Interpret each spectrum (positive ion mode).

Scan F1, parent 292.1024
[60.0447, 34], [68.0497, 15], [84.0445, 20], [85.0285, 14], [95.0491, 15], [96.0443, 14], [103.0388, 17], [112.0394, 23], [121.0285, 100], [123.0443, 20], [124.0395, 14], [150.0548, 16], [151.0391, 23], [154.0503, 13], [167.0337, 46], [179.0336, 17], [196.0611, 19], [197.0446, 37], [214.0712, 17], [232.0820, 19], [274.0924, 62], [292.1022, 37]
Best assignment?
The ion is C11H18NO8+. Retention 5.7 min.
Peak formulas, by exact mass: 60.0447 = C2H6NO+; 68.0497 = C4H6N+; 84.0445 = C4H6NO+; 85.0285 = C4H5O2+; 95.0491 = C6H7O+; 96.0443 = C5H6NO+; 103.0388 = C4H7O3+; 112.0394 = C5H6NO2+; 121.0285 = C7H5O2+; 123.0443 = C7H7O2+; 124.0395 = C6H6NO2+; 150.0548 = C8H8NO2+; 151.0391 = C8H7O3+; 154.0503 = C7H8NO3+; 167.0337 = C8H7O4+; 179.0336 = C9H7O4+; 196.0611 = C9H10NO4+; 197.0446 = C9H9O5+; 214.0712 = C9H12NO5+; 232.0820 = C9H14NO6+; 274.0924 = C11H16NO7+; 292.1022 = C11H18NO8+ (precursor)

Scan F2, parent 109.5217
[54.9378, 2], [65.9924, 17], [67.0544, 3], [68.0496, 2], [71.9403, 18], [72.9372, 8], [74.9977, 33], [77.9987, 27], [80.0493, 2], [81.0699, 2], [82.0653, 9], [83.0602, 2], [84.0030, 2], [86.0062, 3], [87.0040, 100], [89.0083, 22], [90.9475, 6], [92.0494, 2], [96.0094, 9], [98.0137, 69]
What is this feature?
No confident match or formula. Retention 5.8 min.

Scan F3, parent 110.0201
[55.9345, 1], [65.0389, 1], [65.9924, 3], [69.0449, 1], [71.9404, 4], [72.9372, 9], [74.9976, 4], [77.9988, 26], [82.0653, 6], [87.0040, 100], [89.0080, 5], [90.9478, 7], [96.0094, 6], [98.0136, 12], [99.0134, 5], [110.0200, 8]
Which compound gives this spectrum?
Unassigned. Retention 5.9 min.

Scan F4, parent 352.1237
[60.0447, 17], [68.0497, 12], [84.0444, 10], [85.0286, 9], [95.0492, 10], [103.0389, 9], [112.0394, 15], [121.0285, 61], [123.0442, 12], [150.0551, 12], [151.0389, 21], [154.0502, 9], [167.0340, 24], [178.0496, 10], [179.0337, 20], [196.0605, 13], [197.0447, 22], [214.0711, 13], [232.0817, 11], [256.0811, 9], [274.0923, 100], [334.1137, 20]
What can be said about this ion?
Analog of Aceneuramic acid (CC(=O)NC(C(O)CC(=O)C(=O)O)C(O)C(O)C(O)CO); mass difference +42.0106, +C2H2O. Likely C13H21NO10, observed as [M+H]+. Retention 5.9 min.
Peak formulas, by exact mass: 60.0447 = C2H6NO+; 68.0497 = C4H6N+; 84.0444 = C4H6NO+; 85.0286 = C4H5O2+; 95.0492 = C6H7O+; 103.0389 = C4H7O3+; 112.0394 = C5H6NO2+; 121.0285 = C7H5O2+; 123.0442 = C7H7O2+; 150.0551 = C8H8NO2+; 151.0389 = C8H7O3+; 154.0502 = C7H8NO3+; 167.0340 = C8H7O4+; 178.0496 = C9H8NO3+; 179.0337 = C9H7O4+; 214.0711 = C9H12NO5+; 232.0817 = C9H14NO6+; 256.0811 = C11H14NO6+; 274.0923 = C11H16NO7+; 334.1137 = C13H20NO9+

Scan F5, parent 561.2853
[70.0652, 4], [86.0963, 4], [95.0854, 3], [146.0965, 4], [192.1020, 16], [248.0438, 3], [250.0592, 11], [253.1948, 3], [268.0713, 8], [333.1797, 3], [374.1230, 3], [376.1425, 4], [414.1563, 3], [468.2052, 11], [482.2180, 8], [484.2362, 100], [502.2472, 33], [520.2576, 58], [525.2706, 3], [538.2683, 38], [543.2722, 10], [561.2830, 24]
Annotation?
No annotation. Retention 5.9 min.

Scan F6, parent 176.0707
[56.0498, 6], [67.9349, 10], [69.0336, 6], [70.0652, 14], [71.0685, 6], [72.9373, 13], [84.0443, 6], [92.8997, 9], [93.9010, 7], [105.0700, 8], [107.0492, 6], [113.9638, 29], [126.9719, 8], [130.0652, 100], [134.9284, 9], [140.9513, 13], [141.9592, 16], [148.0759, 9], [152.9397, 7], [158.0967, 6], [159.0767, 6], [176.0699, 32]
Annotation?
Ion C10H10NO2+, likely [M+H]+ of C10H9NO2; structure open. Retention 5.9 min.
Peak formulas, by exact mass: 56.0498 = C3H6N+; 69.0336 = C4H5O+; 84.0443 = C4H6NO+; 105.0700 = C8H9+; 107.0492 = C7H7O+; 130.0652 = C9H8N+; 148.0759 = C9H10NO+; 176.0699 = C10H10NO2+ (precursor)

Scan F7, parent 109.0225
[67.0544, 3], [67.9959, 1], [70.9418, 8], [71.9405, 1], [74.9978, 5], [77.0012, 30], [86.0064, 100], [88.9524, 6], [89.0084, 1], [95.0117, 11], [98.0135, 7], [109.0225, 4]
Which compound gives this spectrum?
Not annotated. Retention 5.9 min.

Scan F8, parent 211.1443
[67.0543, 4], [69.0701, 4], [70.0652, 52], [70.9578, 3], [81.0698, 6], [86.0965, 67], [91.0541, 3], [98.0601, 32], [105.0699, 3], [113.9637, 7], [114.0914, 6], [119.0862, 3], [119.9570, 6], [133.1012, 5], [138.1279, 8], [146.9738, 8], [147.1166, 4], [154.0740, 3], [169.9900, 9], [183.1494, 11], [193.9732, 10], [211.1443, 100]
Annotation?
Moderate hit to Cyclo(proline-leucine), CC(C)CC1NC(=O)C2CCCN2C1=O; C11H18N2O2 as [M+H]+. The formula is firmer than the structure. Retention 6.0 min.
Peak formulas, by exact mass: 70.0652 = C4H8N+; 86.0965 = C5H12N+; 98.0601 = C5H8NO+; 114.0914 = C6H12NO+; 138.1279 = C9H16N+; 183.1494 = C10H19N2O+; 211.1443 = C11H19N2O2+ (precursor)

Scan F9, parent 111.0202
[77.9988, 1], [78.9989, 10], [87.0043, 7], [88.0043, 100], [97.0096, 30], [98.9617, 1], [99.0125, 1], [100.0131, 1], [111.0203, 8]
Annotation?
Not annotated. Retention 6.0 min.

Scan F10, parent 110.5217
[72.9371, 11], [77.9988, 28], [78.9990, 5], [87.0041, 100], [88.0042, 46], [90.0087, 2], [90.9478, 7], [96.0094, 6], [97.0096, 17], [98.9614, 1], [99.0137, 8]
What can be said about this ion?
Unassigned. Retention 6.0 min.

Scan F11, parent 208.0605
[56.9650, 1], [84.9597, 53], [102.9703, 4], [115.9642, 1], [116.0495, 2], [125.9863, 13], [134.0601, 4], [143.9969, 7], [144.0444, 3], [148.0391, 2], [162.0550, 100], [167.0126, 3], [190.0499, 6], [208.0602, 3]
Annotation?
Ion C10H10NO4+, likely [M+H]+ of C10H9NO4; structure open. Retention 6.0 min.
Possible structures for C10H9NO4 [M+H]+ (probability): 2-(6-hydroxy-2-oxo-1,3-dihydroindol-3-yl)acetic acid, O=C(O)CC1C(=O)Nc2cc(O)ccc21, p=9%; 2-(7-hydroxy-2-oxo-1,3-dihydroindol-3-yl)acetic acid, O=C(O)CC1C(=O)Nc2c(O)cccc21, p=6%; 2-(5-hydroxy-2-oxo-1,3-dihydroindol-3-yl)acetic acid, O=C(O)CC1C(=O)Nc2ccc(O)cc21 (in silico), p=4%; 2-(5,6-dihydroxy-1H-indol-3-yl)acetic acid, O=C(O)Cc1c[nH]c2cc(O)c(O)cc12, p=3%; something else, p=78%
Peak formulas, by exact mass: 134.0601 = C8H8NO+; 162.0550 = C9H8NO2+; 190.0499 = C10H8NO3+; 208.0602 = C10H10NO4+ (precursor)

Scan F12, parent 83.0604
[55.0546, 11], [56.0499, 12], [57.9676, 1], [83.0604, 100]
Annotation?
Ion C4H7N2+, likely [M+H]+ of C4H6N2; structure open. Retention 6.0 min.
Possible structures for C4H6N2 [M+H]+ (probability): Fomepizole, Cc1cn[nH]c1, p=26%; 2-Methylimidazole, Cc1ncc[nH]1, p=5%; 4-methylimidazole, Cc1cnc[nH]1, p=5%; something else, p=64%
Peak formulas, by exact mass: 56.0499 = C3H6N+; 83.0604 = C4H7N2+ (precursor)

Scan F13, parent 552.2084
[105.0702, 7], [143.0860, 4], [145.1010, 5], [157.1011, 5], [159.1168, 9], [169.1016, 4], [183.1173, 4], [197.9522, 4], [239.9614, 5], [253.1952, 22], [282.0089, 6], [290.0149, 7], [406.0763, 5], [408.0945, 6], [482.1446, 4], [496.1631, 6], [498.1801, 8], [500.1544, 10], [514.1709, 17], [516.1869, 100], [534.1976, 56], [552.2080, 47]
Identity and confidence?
Precursor ion composition C26H34NO12+; no structure assigned. Retention 6.1 min.
Peak formulas, by exact mass: 105.0702 = C8H9+; 143.0860 = C11H11+; 145.1010 = C11H13+; 157.1011 = C12H13+; 159.1168 = C12H15+; 169.1016 = C13H13+; 183.1173 = C14H15+; 197.9522 = C2NO10+; 239.9614 = C4H2NO11+; 253.1952 = C19H25+; 282.0089 = C7H8NO11+; 290.0149 = C9H8NO10+; 406.0763 = C18H16NO10+; 482.1446 = C25H24NO9+; 500.1544 = C25H26NO10+; 516.1869 = C26H30NO10+; 534.1976 = C26H32NO11+; 552.2080 = C26H34NO12+ (precursor)

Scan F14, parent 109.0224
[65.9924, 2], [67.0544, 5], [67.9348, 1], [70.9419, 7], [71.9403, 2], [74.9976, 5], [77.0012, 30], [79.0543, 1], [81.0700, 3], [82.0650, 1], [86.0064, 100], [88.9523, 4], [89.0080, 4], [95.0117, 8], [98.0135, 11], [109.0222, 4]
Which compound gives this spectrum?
Unknown. Retention 6.1 min.

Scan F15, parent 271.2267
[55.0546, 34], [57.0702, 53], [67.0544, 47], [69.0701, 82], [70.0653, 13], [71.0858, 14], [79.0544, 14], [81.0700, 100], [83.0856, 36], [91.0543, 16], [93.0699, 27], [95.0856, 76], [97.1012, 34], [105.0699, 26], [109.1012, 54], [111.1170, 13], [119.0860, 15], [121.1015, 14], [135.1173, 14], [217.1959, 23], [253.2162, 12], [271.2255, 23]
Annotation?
Level 4: C16H31O3+. Retention 6.1 min.
Peak formulas, by exact mass: 55.0546 = C4H7+; 57.0702 = C4H9+; 67.0544 = C5H7+; 69.0701 = C5H9+; 71.0858 = C5H11+; 79.0544 = C6H7+; 81.0700 = C6H9+; 83.0856 = C6H11+; 91.0543 = C7H7+; 93.0699 = C7H9+; 95.0856 = C7H11+; 97.1012 = C7H13+; 105.0699 = C8H9+; 109.1012 = C8H13+; 111.1170 = C8H15+; 119.0860 = C9H11+; 121.1015 = C9H13+; 135.1173 = C10H15+; 217.1959 = C16H25+; 253.2162 = C16H29O2+; 271.2255 = C16H31O3+ (precursor)

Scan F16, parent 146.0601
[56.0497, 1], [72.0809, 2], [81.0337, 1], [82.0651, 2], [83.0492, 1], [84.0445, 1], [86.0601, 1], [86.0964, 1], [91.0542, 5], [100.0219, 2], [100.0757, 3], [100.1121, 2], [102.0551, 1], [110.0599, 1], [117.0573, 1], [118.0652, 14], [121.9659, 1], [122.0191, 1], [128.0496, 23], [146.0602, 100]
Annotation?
The ion is C9H8NO+. Retention 6.2 min.
Peak formulas, by exact mass: 81.0337 = C5H5O+; 91.0542 = C7H7+; 118.0652 = C8H8N+; 128.0496 = C9H6N+; 146.0602 = C9H8NO+ (precursor)

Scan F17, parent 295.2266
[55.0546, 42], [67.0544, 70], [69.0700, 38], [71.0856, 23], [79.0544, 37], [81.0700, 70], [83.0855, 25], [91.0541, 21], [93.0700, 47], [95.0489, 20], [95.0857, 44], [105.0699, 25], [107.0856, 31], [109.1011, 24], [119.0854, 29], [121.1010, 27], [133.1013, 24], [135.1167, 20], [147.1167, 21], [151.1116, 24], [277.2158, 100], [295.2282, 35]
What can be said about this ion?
The ion is C18H31O3+. Retention 6.2 min.
Peak formulas, by exact mass: 55.0546 = C4H7+; 67.0544 = C5H7+; 69.0700 = C5H9+; 71.0856 = C5H11+; 79.0544 = C6H7+; 81.0700 = C6H9+; 83.0855 = C6H11+; 91.0541 = C7H7+; 93.0700 = C7H9+; 95.0489 = C6H7O+; 95.0857 = C7H11+; 105.0699 = C8H9+; 107.0856 = C8H11+; 109.1011 = C8H13+; 119.0854 = C9H11+; 121.1010 = C9H13+; 133.1013 = C10H13+; 135.1167 = C10H15+; 147.1167 = C11H15+; 151.1116 = C10H15O+; 277.2158 = C18H29O2+; 295.2282 = C18H31O3+ (precursor)

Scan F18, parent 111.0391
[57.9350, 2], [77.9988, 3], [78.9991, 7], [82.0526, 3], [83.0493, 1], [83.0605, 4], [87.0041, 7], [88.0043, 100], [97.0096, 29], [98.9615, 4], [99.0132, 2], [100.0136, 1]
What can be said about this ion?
Not annotated. Retention 6.2 min.

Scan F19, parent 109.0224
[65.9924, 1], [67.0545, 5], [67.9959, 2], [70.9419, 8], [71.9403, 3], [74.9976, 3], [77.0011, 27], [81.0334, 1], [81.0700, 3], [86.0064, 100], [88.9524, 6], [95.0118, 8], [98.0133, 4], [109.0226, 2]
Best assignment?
No annotation. Retention 6.4 min.

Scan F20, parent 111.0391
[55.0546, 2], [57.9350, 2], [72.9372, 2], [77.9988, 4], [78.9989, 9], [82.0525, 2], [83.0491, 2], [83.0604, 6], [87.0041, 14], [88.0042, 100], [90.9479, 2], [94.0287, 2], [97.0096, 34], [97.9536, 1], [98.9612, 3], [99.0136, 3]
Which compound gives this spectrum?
No annotation. Retention 6.4 min.

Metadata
Sample origin: Mus musculus
Instrument: Q Exactive
Study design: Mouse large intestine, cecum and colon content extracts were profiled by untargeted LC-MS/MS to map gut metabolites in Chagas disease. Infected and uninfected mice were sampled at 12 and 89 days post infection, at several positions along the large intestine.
Preparation in this study: Aqueous-organic mixed extraction of frozen tissue; reverse phase C8 LC, Q Exactive Plus, positive ESI, data-dependent MS2; sulfadimethoxine and sulfachloropyridazine internal standards.
Treatment: Trypanosoma cruzi infection
Method: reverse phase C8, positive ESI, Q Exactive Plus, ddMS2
Time: 89 days post infection
Material: colon contents
Data set: Mice GIMap Large-Intestine Positive
